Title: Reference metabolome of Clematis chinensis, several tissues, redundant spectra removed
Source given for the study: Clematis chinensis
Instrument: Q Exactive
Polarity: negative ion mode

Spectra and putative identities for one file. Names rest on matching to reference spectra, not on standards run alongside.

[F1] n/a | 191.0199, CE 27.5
191.0206 97 C6H7O7- (precursor)
173.0456 34
129.0196 56 C5H5O4- (loss of CH2O3)
127.0405 59
111.0452 34
111.0089 999 C5H3O3- (loss of CH4O4)
109.0299 30
93.0347 121
87.0088 571 C3H3O3- (loss of C3H4O4)
85.0296 628 C4H5O2- (loss of C2H2O5)
71.0139 30
67.0190 48 C4H3O- (loss of C2H4O6)
59.0138 54 C2H3O2- acetate or sugar cross-ring ion
57.0345 81 C3H5O- (loss of C3H2O6)
Interpretation: Neutral formula C6H8O7 ([M-H]-); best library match Citric acid, SMILES O=C(O)CC(O)(CC(=O)O)C(=O)O. No standard was run, so an isomer is possible.

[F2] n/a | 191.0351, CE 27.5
191.0354 54 C10H7O4- (precursor)
147.0454 61 C9H7O2- (loss of CO2)
122.0331 31
121.0297 999 C7H5O2- (loss of C3H2O2)
Interpretation: Likely formula C10H8O4 ([M-H]-, ion C10H7O4-).

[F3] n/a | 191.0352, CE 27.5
191.0351 999 C10H7O4- (precursor)
176.0116 11
163.0401 7 C9H7O3- (loss of CO)
149.0246 48 C8H5O3- (loss of C2H2O)
147.0453 59 C9H7O2- (loss of CO2)
123.0453 22
119.0504 17 C8H7O- (loss of C2O3)
111.0090 41 C5H3O3- (loss of C5H4O)
107.0139 24
105.0347 29 C7H5O- (loss of C3H2O3)
91.0555 6 C7H7- (loss of C3O4)
87.0088 18 C3H3O3- (loss of C7H4O)
85.0296 17
83.0141 18 C4H3O2- (loss of C6H4O2)
81.0347 43
79.0552 7
65.0033 29 C4HO- (loss of C6H6O3)
63.0240 41 C5H3- (loss of C5H4O4)
Interpretation: Likely formula C10H8O4 ([M-H]-, ion C10H7O4-).
Candidates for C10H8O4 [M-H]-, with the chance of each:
Noreugenin, Cc1cc(=O)c2c(O)cc(O)cc2o1 (12%)
5,7-dihydroxy-4-methylcoumarin, Cc1cc(=O)oc2cc(O)cc(O)c12 (8%)
1H-2-benzopyran-1-one, 6,8-dihydroxy-3-methyl-, Cc1cc2cc(O)cc(O)c2c(=O)o1 (4%)
5,7-dihydroxy-4-methylisochromen-1-one, Cc1coc(=O)c2cc(O)cc(O)c12 (4%)
5,7-Dihydroxy-3-methylchromone, Cc1coc2cc(O)cc(O)c2c1=O (3%)
not listed (69%)

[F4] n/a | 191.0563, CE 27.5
191.0563 999 C7H11O6- (precursor)
173.0459 19 C7H9O5- (loss of H2O)
171.0301 14
127.0402 52 C6H7O3- (loss of CH2O2 + H2O)
111.0454 25 C6H7O2- (loss of CH4O4)
111.0090 51
109.0297 19 C6H5O2- (loss of CH6O4)
99.0452 11 C5H7O2- (loss of C2H4O4)
93.0347 74 C6H5O- (loss of CH6O5)
87.0089 68 C3H3O3- (loss of C4H8O3)
85.0296 254 C4H5O2- (loss of C3H6O4)
83.0502 11 C5H7O- (loss of C2H4O5)
73.0296 10 C3H5O2- (loss of C4H6O4)
71.0139 16 C3H3O2- (loss of C4H8O4)
69.0346 8 C4H5O- (loss of C3H6O5)
67.0190 11 C4H3O- (loss of C3H8O5)
59.0139 36 C2H3O2- acetate or sugar cross-ring ion
57.0345 9
Interpretation: Neutral formula C7H12O6 ([M-H]-); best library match Quinic acid, SMILES O=C(O)C1(O)CC(O)C(O)C(O)C1. Isomers are not excluded.

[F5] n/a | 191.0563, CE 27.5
191.0563 999 C7H11O6- (precursor)
173.0454 26 C7H9O5- (loss of H2O)
171.0299 16
127.0403 56 C6H7O3- (loss of CH2O2 + H2O)
111.0455 27 C6H7O2- (loss of CH4O4)
111.0089 14
109.0297 25 C6H5O2- (loss of CH6O4)
99.0452 11 C5H7O2- (loss of C2H4O4)
93.0347 80 C6H5O- (loss of CH6O5)
87.0089 49 C3H3O3- (loss of C4H8O3)
85.0296 259 C4H5O2- (loss of C3H6O4)
83.0504 11 C5H7O- (loss of C2H4O5)
81.0348 12 C5H5O- (loss of C2H6O5)
73.0296 8 C3H5O2- (loss of C4H6O4)
71.0139 19 C3H3O2- (loss of C4H8O4)
67.0188 13 C4H3O- (loss of C3H8O5)
59.0139 45 C2H3O2- acetate or sugar cross-ring ion
57.0345 9
Interpretation: Quinic acid, C7H12O6, [M-H]-, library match (level 2). SMILES O=C(O)C1(O)CC(O)C(O)C(O)C1 Isomers are not excluded.

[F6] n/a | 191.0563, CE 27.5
191.0564 999 C7H11O6- (precursor)
173.0454 24 C7H9O5- (loss of H2O)
171.0301 12
129.0195 16
127.0403 52 C6H7O3- (loss of CH2O2 + H2O)
111.0454 29 C6H7O2- (loss of CH4O4)
111.0089 342
109.0298 21 C6H5O2- (loss of CH6O4)
99.0452 12 C5H7O2- (loss of C2H4O4)
93.0346 93 C6H5O- (loss of CH6O5)
87.0089 215 C3H3O3- (loss of C4H8O3)
85.0296 378 C4H5O2- (loss of C3H6O4)
83.0502 12 C5H7O- (loss of C2H4O5)
71.0140 21 C3H3O2- (loss of C4H8O4)
67.0190 32 C4H3O- (loss of C3H8O5)
59.0139 45 C2H3O2- (loss of C5H8O4)
57.0345 31 C3H5O- (loss of C4H6O5)
Interpretation: Level 3: C7H12O6 | [M-H]- | Quinic acid or isomer | O=C(O)C1(O)CC(O)C(O)C(O)C1

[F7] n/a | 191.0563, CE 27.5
191.0563 999 C7H11O6- (precursor)
173.0453 20 C7H9O5- (loss of H2O)
171.0300 13
127.0404 49 C6H7O3- (loss of CH2O2 + H2O)
111.0454 25 C6H7O2- (loss of CH4O4)
111.0089 22
109.0296 19 C6H5O2- (loss of CH6O4)
99.0453 11 C5H7O2- (loss of C2H4O4)
93.0347 75 C6H5O- (loss of CH6O5)
87.0089 56 C3H3O3- (loss of C4H8O3)
85.0296 244 C4H5O2- (loss of C3H6O4)
83.0503 11 C5H7O- (loss of C2H4O5)
81.0346 10 C5H5O- (loss of C2H6O5)
71.0139 20 C3H3O2- (loss of C4H8O4)
67.0189 9 C4H3O- (loss of C3H8O5)
59.0138 35 C2H3O2- acetate or sugar cross-ring ion
Interpretation: Putatively Quinic acid (C7H12O6, [M-H]-): O=C(O)C1(O)CC(O)C(O)C(O)C1

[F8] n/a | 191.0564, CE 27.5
191.0563 999 C7H11O6- (precursor)
176.0119 17
173.0461 20 C7H9O5- (loss of H2O)
171.0302 13
127.0403 52 C6H7O3- (loss of CH2O2 + H2O)
111.0453 24 C6H7O2- (loss of CH4O4)
111.0090 89
109.0295 20 C6H5O2- (loss of CH6O4)
93.0347 79 C6H5O- (loss of CH6O5)
87.0089 90 C3H3O3- (loss of C4H8O3)
85.0296 256 C4H5O2- (loss of C3H6O4)
83.0502 12 C5H7O- (loss of C2H4O5)
73.0296 13 C3H5O2- (loss of C4H6O4)
71.0139 21 C3H3O2- (loss of C4H8O4)
69.0346 10 C4H5O- (loss of C3H6O5)
67.0189 13 C4H3O- (loss of C3H8O5)
59.0139 36 C2H3O2- acetate or sugar cross-ring ion
57.0344 11 C3H5O- (loss of C4H6O5)
Interpretation: [M-H]- of Quinic acid (C7H12O6); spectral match. C(=O)(O)C1(O)CC(O)C(O)C(O)C1

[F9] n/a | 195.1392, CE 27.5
195.1392 999 C12H19O2- (precursor)
180.1140 6
179.1078 50 C11H15O2- (loss of CH4)
167.1442 70 C11H19O- (loss of CO)
165.1289 5 C11H17O- (loss of CH2O)
160.8423 52
151.1134 6 C10H15O- (loss of C2H4O)
138.0685 30 C8H10O2-•
135.1179 5 C10H15- (loss of C2H4O2)
125.0972 7 C8H13O- (loss of C4H6O)
111.0817 38 C7H11O- (loss of C5H8O)
109.0661 43 C7H9O- (loss of C5H10O)
Interpretation: Ion formula C12H19O2-; adduct and structure open.

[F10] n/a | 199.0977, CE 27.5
199.0979 50 C10H15O4- (precursor)
155.1079 999 C9H15O2- (loss of CO2)
137.0974 95 C9H13O- (loss of CH2O3)
73.0296 33
Interpretation: Ion formula C10H15O4-; adduct and structure open.

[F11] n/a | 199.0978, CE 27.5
199.0977 55 C10H15O4- (precursor)
156.1110 38
155.1079 999 C9H15O2- (loss of CO2)
137.0973 101 C9H13O- (loss of CH2O3)
73.0295 32
Interpretation: Ion formula C10H15O4-; adduct and structure open.

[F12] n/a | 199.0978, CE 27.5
199.0979 181 C10H15O4- (precursor)
156.1114 34
155.1080 999 C9H15O2- (loss of CO2)
137.0974 83 C9H13O- (loss of CH2O3)
Interpretation: Ion formula C10H15O4-; adduct and structure open.

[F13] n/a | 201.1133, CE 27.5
201.1133 137 C10H17O4- (precursor)
123.0818 59 C8H11O- (loss of C2H6O3)
59.0138 999 C2H3O2- (loss of C8H14O2)
Interpretation: Ion formula C10H17O4-; adduct and structure open.

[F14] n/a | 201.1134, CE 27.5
201.1133 166 C10H17O4- (precursor)
123.0817 62 C8H11O- (loss of C2H6O3)
59.0138 999 C2H3O2- (loss of C8H14O2)
Interpretation: Ion formula C10H17O4-; adduct and structure open.

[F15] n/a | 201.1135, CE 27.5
201.1134 999 C10H17O4- (precursor)
184.1062 19
183.1028 540 C10H15O3- (loss of H2O)
155.1080 107 C9H15O2- (loss of CH2O2)
139.1129 46 C9H15O- (loss of CH2O3)
137.0973 24 C9H13O- (loss of CH2O2 + H2O)
135.0815 17
127.1131 19
125.0973 49 C8H13O- (loss of C2H4O3)
109.1023 46 C8H13- (loss of C2H4O4)
107.0867 32 C8H11- (loss of C2H6O4)
72.9932 365 C2HO3- (loss of C8H16O)
59.0138 79 C2H3O2- (loss of C8H14O2)
Interpretation: Ion formula C10H17O4-; adduct and structure open.

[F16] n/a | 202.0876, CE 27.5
202.0876 999 C12H12NO2- (precursor)
184.0770 183 C12H10NO- (loss of H2O)
174.0925 127 C11H12NO- (loss of CO)
172.0772 100 C11H10NO- (loss of CH2O)
159.0819 461 C11H11O- (loss of HNCO)
157.0660 144 C11H9O- (loss of CH3NO)
156.0821 838 C11H10N- (loss of CH2O2)
147.0454 175 C9H7O2- (loss of C3H5N)
146.0613 109 C9H8NO- (loss of C3H4O)
144.0458 77 C9H6NO- (loss of C3H6O)
141.0712 320 C11H9- (loss of CH3NO2)
131.0505 127 C9H7O- (loss of C3H5NO)
130.0426 124 C9H6O-•
119.0502 137 C8H7O- (loss of C4H5NO)
117.0712 50 C9H9- (loss of C3H3NO2)
105.0714 36 C8H9- (loss of C4H3NO2)
91.0554 80 C7H7- (loss of C5H5NO2)
59.0139 288 C2H3O2- (loss of C10H9N)
Interpretation: Ion formula C12H12NO2-; adduct and structure open.

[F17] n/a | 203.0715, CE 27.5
203.0715 954 C12H11O3- (precursor)
188.0483 92
185.0613 65 C12H9O2- (loss of H2O)
175.0766 89 C11H11O2- (loss of CO)
174.9926 265
160.9773 83
160.0527 47
159.0817 999 C11H11O- (loss of CO2)
159.0458 81 C10H7O2- (loss of C2H4O)
157.0660 385 C11H9O- (loss of CH2O2)
145.0663 91 C10H9O- (loss of C2H2O2)
144.0583 201 C10H8O-•
143.0505 387 C10H7O- (loss of C2H4O2)
141.0712 672 C11H9- (loss of CH2O3)
132.9820 46
131.0870 131 C10H11- (loss of C2O3)
131.0504 93 C9H7O- (loss of C3H4O2)
59.0139 683 C2H3O2- (loss of C10H8O)
Interpretation: Ion formula C12H11O3-; adduct and structure open.

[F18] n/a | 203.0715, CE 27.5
203.0715 999 C12H11O3- (precursor)
188.0482 69 C11H8O3-•
185.0609 201 C12H9O2- (loss of H2O)
175.0764 90 C11H11O2- (loss of CO)
174.9925 119
174.0324 70 C10H6O3-•
161.0609 429 C10H9O2- (loss of C2H2O)
160.9769 64
160.0532 115 C10H8O2-•
160.0403 109
159.0817 468 C11H11O- (loss of CO2)
159.0459 62 C10H7O2- (loss of C2H4O)
157.0660 204 C11H9O- (loss of CH2O2)
144.0585 140 C10H8O-•
143.0504 310 C10H7O- (loss of C2H4O2)
133.0660 166 C9H9O- (loss of C3H2O2)
131.0505 62 C9H7O- (loss of C3H4O2)
59.0138 392 C2H3O2- (loss of C10H8O)
Interpretation: Ion formula C12H11O3-; adduct and structure open.

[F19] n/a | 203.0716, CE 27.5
203.0716 999 C12H11O3- (precursor)
188.0482 135 C11H8O3-•
185.0611 229 C12H9O2- (loss of H2O)
175.0767 73 C11H11O2- (loss of CO)
174.9928 32
161.0607 90 C10H9O2- (loss of C2H2O)
160.0530 84 C10H8O2-•
159.0818 596 C11H11O- (loss of CO2)
159.0458 60 C10H7O2- (loss of C2H4O)
157.0661 188 C11H9O- (loss of CH2O2)
156.0582 25
147.0456 31 C9H7O2- (loss of C3H4O)
143.0504 96 C10H7O- (loss of C2H4O2)
141.0711 29 C11H9- (loss of CH2O3)
133.0665 41 C9H9O- (loss of C3H2O2)
131.0505 40 C9H7O- (loss of C3H4O2)
119.0501 34 C8H7O- (loss of C4H4O2)
59.0139 97 C2H3O2- (loss of C10H8O)
Interpretation: Ion formula C12H11O3-; adduct and structure open.

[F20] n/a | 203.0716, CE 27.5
203.0716 316 C12H11O3- (precursor)
185.0611 58 C12H9O2- (loss of H2O)
174.9924 34
159.0817 546 C11H11O- (loss of CO2)
157.0661 124 C11H9O- (loss of CH2O2)
143.0505 50 C10H7O- (loss of C2H4O2)
142.0744 46
141.0712 999 C11H9- (loss of CH2O3)
131.0868 193 C10H11- (loss of C2O3)
59.0138 146 C2H3O2- (loss of C10H8O)
Interpretation: Ion formula C12H11O3-; adduct and structure open.

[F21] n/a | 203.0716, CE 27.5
203.0717 272 C12H11O3- (precursor)
185.0612 48 C12H9O2- (loss of H2O)
159.0817 526 C11H11O- (loss of CO2)
157.0661 145 C11H9O- (loss of CH2O2)
143.0500 50 C10H7O- (loss of C2H4O2)
142.0747 35
141.0712 999 C11H9- (loss of CH2O3)
131.0868 201 C10H11- (loss of C2O3)
59.0139 72 C2H3O2- (loss of C10H8O)
Interpretation: Ion formula C12H11O3-; adduct and structure open.

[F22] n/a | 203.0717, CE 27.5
203.0717 234 C12H11O3- (precursor)
185.0610 54 C12H9O2- (loss of H2O)
159.0818 477 C11H11O- (loss of CO2)
157.0661 104 C11H9O- (loss of CH2O2)
142.0744 40
141.0713 999 C11H9- (loss of CH2O3)
131.0869 208 C10H11- (loss of C2O3)
59.0139 192 C2H3O2- (loss of C10H8O)
Interpretation: Ion formula C12H11O3-; adduct and structure open.

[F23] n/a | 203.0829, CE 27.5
203.0830 503 C11H11N2O2- (precursor)
186.0563 41 C11H8NO2- (loss of NH3)
159.0930 148 C10H11N2- (loss of CO2)
142.0663 267 C10H8N- (loss of CH3NO2)
116.0508 999 C8H6N- (piece *c1c[nH]c2ccccc12)
74.0248 387 C2H4NO2- glycinate
72.0092 156 C2H2NO2- (loss of C9H9N)
59.0137 34
Interpretation: [M-H]-, C11H12N2O2, NC(Cc1c[nH]c2ccccc12)C(=O)O, Tryptophan [level 2] Stereochemistry is not determined.

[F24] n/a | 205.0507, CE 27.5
205.0506 217 C11H9O4- (precursor)
191.0309 44
190.0272 999 C10H6O4-•
162.0322 124 C9H6O3-•
134.0375 43
118.0426 160 C8H6O-•
Interpretation: Ion formula C11H9O4-; adduct and structure open.

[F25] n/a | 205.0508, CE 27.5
205.0507 708 C11H9O4- (precursor)
191.0304 33
190.0273 999 C10H6O4-•
173.0244 34
162.0323 120 C9H6O3-•
161.0246 112 C9H5O3- (loss of C2H4O)
129.0348 53 C9H5O- (loss of C2H4O3)
117.0348 52 C8H5O- (loss of C3H4O3)
115.0037 39
Interpretation: Ion formula C11H9O4-; adduct and structure open.

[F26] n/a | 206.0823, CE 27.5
206.0822 307 C11H12NO3- (precursor)
192.0066 93
174.0197 74
164.0718 999 C9H10NO2- (loss of C2H2O)
147.0453 437 C9H7O2- (piece *C(Cc1ccccc1)C(=O)O)
147.0329 116
146.0250 44
118.0299 40
91.0554 295 C7H7- (piece *Cc1ccccc1)
72.0092 71 C2H2NO2- (loss of C9H10O)
70.0298 147 C3H4NO- (loss of C8H8O2)
58.0298 405 C2H4NO- (loss of C9H8O2)
Interpretation: N-acetylphenylalanine, C11H13NO3, [M-H]-, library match (level 2). SMILES c1ccccc1CC(NC(C)=O)C(=O)O A positional isomer or stereoisomer could give the same spectrum.

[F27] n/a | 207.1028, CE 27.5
207.1027 454 C12H15O3- (precursor)
205.0869 333
192.0060 101
189.0923 857 C12H13O2- (loss of H2O)
177.0920 232 C11H13O2- (loss of CH2O)
174.0686 999 C11H10O2-•
173.0611 74 C11H9O2- (loss of CH6O)
161.0606 145 C10H9O2- (loss of C2H6O)
159.0450 127 C10H7O2- (loss of C2H8O)
146.0376 709 C9H6O2-•
145.0296 270 C9H5O2- (loss of C3H10O)
136.0167 244 C7H4O3-•
134.0376 335 C8H6O2-•
122.0375 83
121.0297 470 C7H5O2- (loss of C5H10O)
108.0217 147 C6H4O2-•
93.0346 73 C6H5O- (loss of C6H10O2)
59.0138 72 C2H3O2- (loss of C10H12O)
Interpretation: Ion formula C12H15O3-; adduct and structure open.

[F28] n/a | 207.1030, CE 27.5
207.1026 298 C12H15O3- (precursor)
192.0427 54
179.0347 40
177.0197 39
164.1162 49
163.1131 999 C11H15O- (loss of CO2)
145.1032 35
135.0455 91 C8H7O2- (loss of C4H8O)
121.0663 37
109.0661 44 C7H9O- (loss of C5H6O2)
107.0505 179 C7H7O- (loss of C5H8O2)
95.0504 209 C6H7O- (loss of C6H8O2)
93.0347 675 C6H5O- (loss of C6H10O2)
91.0188 32
81.0347 61 C5H5O- (loss of C7H10O2)
59.0139 138 C2H3O2- (loss of C10H12O)
Interpretation: Ion formula C12H15O3-; adduct and structure open.

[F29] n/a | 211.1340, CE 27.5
211.1340 999 C12H19O3- (precursor)
209.1183 18
193.1232 70 C12H17O2- (loss of H2O)
167.1439 61 C11H19O- (loss of CO2)
167.1079 17 C10H15O2- (loss of C2H4O)
165.1285 26 C11H17O- (loss of CH2O2)
153.0562 13 C8H9O3- (loss of C4H10)
149.1337 34 C11H17- (loss of CH2O3)
148.0173 18
139.0770 13 C8H11O2- (loss of C4H8O)
121.0294 14
97.0660 49 C6H9O- (loss of C6H10O2)
95.0139 12 C5H3O2- (loss of C7H16O)
83.0503 20 C5H7O- (loss of C7H12O2)
81.0346 14 C5H5O- (loss of C7H14O2)
60.9930 15 CHO3- (loss of C11H18)
59.0139 53 C2H3O2- (loss of C10H16O)
57.0344 12 C3H5O- (loss of C9H14O2)
Interpretation: Ion formula C12H19O3-; adduct and structure open.
